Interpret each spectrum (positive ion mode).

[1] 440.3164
# Strong, 50-100%
126.0902 [C7H12NO+]	175.0743 [C11H11O2+]	440.3168 [C28H42NO3+ (precursor)]
# Medium, 15-50%
137.0591 [C8H9O2+]	163.0773	177.0896	367.2630 [C25H35O2+ (C3H7NO lost)]
# Weak, 0-15%
83.0712	93.0651	107.0849 [C8H11+]	117.0690 [C9H9+]	121.0997	123.0417	127.0924	147.0789	149.0600 [C9H9O2+]	157.0641 [C11H9O+]	159.0793 [C11H11O+]	160.0497	161.0594 [C10H9O2+]	176.0803	177.0647	189.0883	201.0925	203.1061 [C13H15O2+]	215.1116	217.1233	422.3086
Assignment: Composition C28H42NO3+; not identified further. It comes off at 6.9 min.

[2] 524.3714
# Strong, 50-100%
184.0733 [C5H15NO4P+]
# Medium, 15-50%
104.1069 [C5H14NO+]	524.3718 [C26H55NO7P+ (precursor)]
# Weak, 0-15%
124.9995 [C2H6O4P+]	185.0766	341.3052 [C21H41O3+]	506.3613 [C26H53NO6P+ (H2O lost)]
Assignment: Fragments are those of a lysophosphatidylcholine. Mass fits LPC 18:0, C26H54NO7P, as [M+H]+. It comes off at 7.6 min.

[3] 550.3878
# Strong, 50-100%
184.0736 [C5H15NO4P+]
# Medium, 15-50%
104.1068 [C5H14NO+]	550.3893 [C28H57NO7P+ (precursor)]
# Weak, 0-15%
185.0763	367.3225	532.3752 [C28H55NO6P+ (H2O lost)]
Assignment: Fragments are those of a lysophosphatidylcholine. Mass fits LPC 20:1, C28H56NO7P, as [M+H]+. It comes off at 7.8 min.

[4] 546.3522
# Strong, 50-100%
487.2799 [C23H45NaO7P+ (C3H9N lost)]
# Medium, 15-50%
104.1069 [C5H14NO+]	341.3053 [C21H41O3+]	488.2849	546.3539
# Weak, 0-15%
146.9821 [C2H5NaO4P+]	489.2860	506.3589
Assignment: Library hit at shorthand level: LPC 18:0 | C26H54NO7P | [M+Na]+. The spectrum gives chain length, not branching or attachment site. Compound class: lysophosphatidylcholine. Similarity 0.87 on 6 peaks. It comes off at 7.6 min.

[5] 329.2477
# Strong, 50-100%
137.0592 [C8H9O2+]
# Medium, 15-50%
163.0747 [C10H11O2+]	177.0925
# Weak, 0-15%
95.0850 [C7H11+]	125.0601 [C7H9O2+]	138.0634
Assignment: Composition C22H33O2+; not identified further. It comes off at 8.0 min.
Structure candidates for C22H32O2 [M+H]+, most likely first: C=CCC=CCC=CCCCCCCCc1cc(O)c(C)c(O)c1 (6%); CC(C)=CCCC(C)=CCCC1(C)CCc2c(O)cc(C)cc2O1 (5%); Grifolin, CC(C)=CCCC(C)=CCCC(C)=CCc1c(O)cc(C)cc1O (4%); Neogrifolin, CC(C)=CCCC(C)=CCCC(C)=CCc1c(C)cc(O)cc1O (3%); other (82%)

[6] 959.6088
# Strong, 50-100%
339.2897 [C21H39O3+]	480.3084
# Medium, 15-50%
340.2926	462.2970 [C23H45NO6P+]	481.3123
# Weak, 0-15%
216.0614	308.2957	419.2571	463.3001	522.3556	523.3610
Assignment: Composition C46H93N2O14P2+; not identified further. It comes off at 7.2 min.

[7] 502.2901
# Strong, 50-100%
459.2487 [C21H41NaO7P+ (C2H5N lost)]
# Medium, 15-50%
339.2877	460.2531
# Weak, 0-15%
120.9657	176.9922 [C3H7NaO5P+]	195.0016	340.2935	379.2826 [C21H40NaO4+]	441.2362 [C21H39NaO6P+ (C2H7NO lost)]	461.2530	475.2133	476.2193	502.2892 [C23H46NNaO7P+ (precursor)]
Assignment: C23H46NNaO7P+; most likely C23H46NO7P as [M+Na]+. No structure assigned. Likely class: Glycerophospholipids. It comes off at 7.2 min.

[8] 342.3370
# Strong, 50-100%
283.2627 [C18H35O2+ (C3H9N lost)]
# Medium, 15-50%
284.2647
# Weak, 0-15%
283.2238	342.3352 [C21H44NO2+ (precursor)]
Assignment: Composition C21H44NO2+; not identified further. Likely class: Organonitrogen compounds. It comes off at 7.8 min.

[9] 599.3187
# Strong, 50-100%
339.2895 [C21H39O3+]
# Medium, 15-50%
340.2929
# Weak, 0-15%
155.0101 [C3H8O5P+]	265.2526 [C18H33O+]
Assignment: C27H52O12P+; most likely C27H51O12P as [M+H]+. No structure assigned. Likely class: Glycerophospholipids. It comes off at 6.9 min.

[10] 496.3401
# Strong, 50-100%
184.0732 [C5H15NO4P+]
# Medium, 15-50%
104.1067 [C5H14NO+]	496.3397 [C24H51NO7P+ (precursor)]
# Weak, 0-15%
86.0965 [C5H12N+]	124.9994 [C2H6O4P+]	185.0764	313.2739 [C19H37O3+]	478.3293 [C24H49NO6P+ (H2O lost)]
Assignment: Lipid: LPC 16:0 (C24H50NO7P, [M+H]+). It comes off at 7.0 min.

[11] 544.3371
# Strong, 50-100%
485.2641 [C23H43NaO7P+ (C3H9N lost)]
# Medium, 15-50%
104.1068 [C5H14NO+]	339.2893 [C21H39O3+]	486.2677	544.3377
# Weak, 0-15%
86.0964 [C5H12N+]	146.9817 [C2H5NaO4P+]	487.2690	504.3458
Assignment: Tentative: LPC 18:1 (C26H52NO7P, [M+Na]+). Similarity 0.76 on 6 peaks. It comes off at 7.2 min.

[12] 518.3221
# Strong, 50-100%
459.2483 [C21H41NaO7P+ (C3H9N lost)]
# Medium, 15-50%
104.1070 [C5H14NO+]	146.9816 [C2H5NaO4P+]	313.2745 [C19H37O3+]	460.2524
# Weak, 0-15%
86.0967 [C5H12N+]	184.0732	314.2763	478.3301	518.3232
Assignment: C24H50NO7P, [M+Na]+: LPC 16:0 or an isomer (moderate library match). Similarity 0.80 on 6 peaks. It comes off at 7.0 min.

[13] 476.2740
# Strong, 50-100%
433.2337
# Medium, 15-50%
195.0020 [C3H9NaO6P+]	313.2741 [C19H37O3+]	434.2357
# Weak, 0-15%
120.9643	145.9998 [C4H5NO3P+]	308.2967	314.2758	353.2697	415.2220 [C19H37NaO6P+ (C2H7NO lost)]	435.2416	449.1981	476.2731 [C21H44NNaO7P+ (precursor)]
Assignment: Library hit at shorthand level: LPE 16:0 | C21H44NO7P | [M+Na]+. Belongs to lysophosphatidylethanolamine. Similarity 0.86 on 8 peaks. It comes off at 7.0 min.

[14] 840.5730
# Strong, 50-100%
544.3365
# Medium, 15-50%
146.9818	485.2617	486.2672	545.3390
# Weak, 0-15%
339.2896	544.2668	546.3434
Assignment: Unassigned. It comes off at 7.1 min.

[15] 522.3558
# Strong, 50-100%
184.0732 [C5H15NO4P+]
# Medium, 15-50%
104.1068 [C5H14NO+]	522.3559 [C26H53NO7P+ (precursor)]
# Weak, 0-15%
124.9994 [C2H6O4P+]	185.0765	339.2895 [C21H39O3+]	504.3454 [C26H51NO6P+ (H2O lost)]
Assignment: Fragments are those of a lysophosphatidylcholine. Mass fits LPC 18:1, C26H52NO7P, as [M+H]+. It comes off at 7.2 min.

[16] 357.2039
# Strong, 50-100%
119.0856 [C9H11+]	133.1011 [C10H13+]	175.1483 [C13H19+]	257.1508 [C15H22NaO2+]
# Medium, 15-50%
105.0701 [C8H9+]	107.0852 [C8H11+]	121.0995	134.1056	135.0790	147.0816	147.1156 [C11H15+]	157.1023	161.0951 [C11H13O+]	175.1133	177.1280 [C12H17O+]	189.1653	217.1586 [C15H21O+]	258.1545	275.1632 [C17H23O3+ (C3H7NaO lost)]
# Weak, 0-15%
93.0706 [C7H9+]	109.0992	125.0959 [C8H13O+]	131.0842	149.1335	193.1245	199.1479 [C15H19+]	235.1668 [C13H24NaO2+]	357.2060 [C20H30NaO4+ (precursor)]
Assignment: C20H30NaO4+; most likely C20H30O4 as [M+Na]+. No structure assigned. It comes off at 7.0 min.
Structure candidates for C20H30O4 [M+Na]+, most likely first: Crispanone, CC=C(C)C(=O)OC1C=C(C)CCC2(O)C(C(C)C)CC(=O)C12C (18%); Lapidine, CC=C(C)C(=O)OC1CC(C)=CC(=O)C2(C)CCC(O)(C(C)C)C12 (9%); other (73%)

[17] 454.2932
# Strong, 50-100%
313.2738 [C19H37O3+]
# Medium, 15-50%
282.2794 [C18H36NO+]	314.2774
Assignment: [M+H]+ of LPE 16:0, C21H44NO7P (rule-based lipid annotation). It comes off at 7.0 min.

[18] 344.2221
# Strong, 50-100%
135.0436 [C8H7O2+]
# Medium, 15-50%
344.2226 [C21H30NO3+ (precursor)]
# Weak, 0-15%
86.0966 [C5H12N+]	112.0756 [C6H10NO+]	136.0468	222.1867
Assignment: C21H29NO3, seen as [M+H]+. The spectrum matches Piperolein B, O=C(CCCCCCC=Cc1ccc2c(c1)OCO2)N1CCCCC1 (MSI level 2). (Organoheterocyclic compounds / Benzodioxoles). It comes off at 7.4 min.

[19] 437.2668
# Strong, 50-100%
155.0102 [C3H8O5P+]	339.2893 [C21H39O3+ (H3PO4 lost)]
# Medium, 15-50%
98.9846 [H4O4P+]	135.1168 [C10H15+]	340.2948
# Weak, 0-15%
81.0715	95.0849 [C7H11+]	97.1022	109.0998	116.9945	121.1025	149.1325 [C11H17+]	173.0223	247.2391	265.2499
Assignment: C21H41O7P, seen as [M+H]+: LPA 18:1. It comes off at 7.6 min.

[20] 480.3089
# Strong, 50-100%
339.2896 [C21H39O3+]
# Medium, 15-50%
308.2950 [C20H38NO+]	340.2929
# Weak, 0-15%
309.2986
Assignment: [M+H]+ of LPE 18:1, C23H46NO7P (rule-based lipid annotation). It comes off at 7.1 min.

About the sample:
Source given for the study: food metagenome
Instrument: maXis
Study design: Untargeted metabolomics of a plate of diverse complex foods from the Global FoodOmics project, extracted with ethanol. The runs cover many different foods with no controlled comparison, plus solvent blanks and a standard mix.
Preparation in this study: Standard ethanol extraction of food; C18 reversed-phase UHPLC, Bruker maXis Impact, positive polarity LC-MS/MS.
Material: Cashew_nuts_NFS
Extract: ethanol
Method: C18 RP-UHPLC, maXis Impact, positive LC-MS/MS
Dataset: GFOP - Food - Plate13 complex
Repository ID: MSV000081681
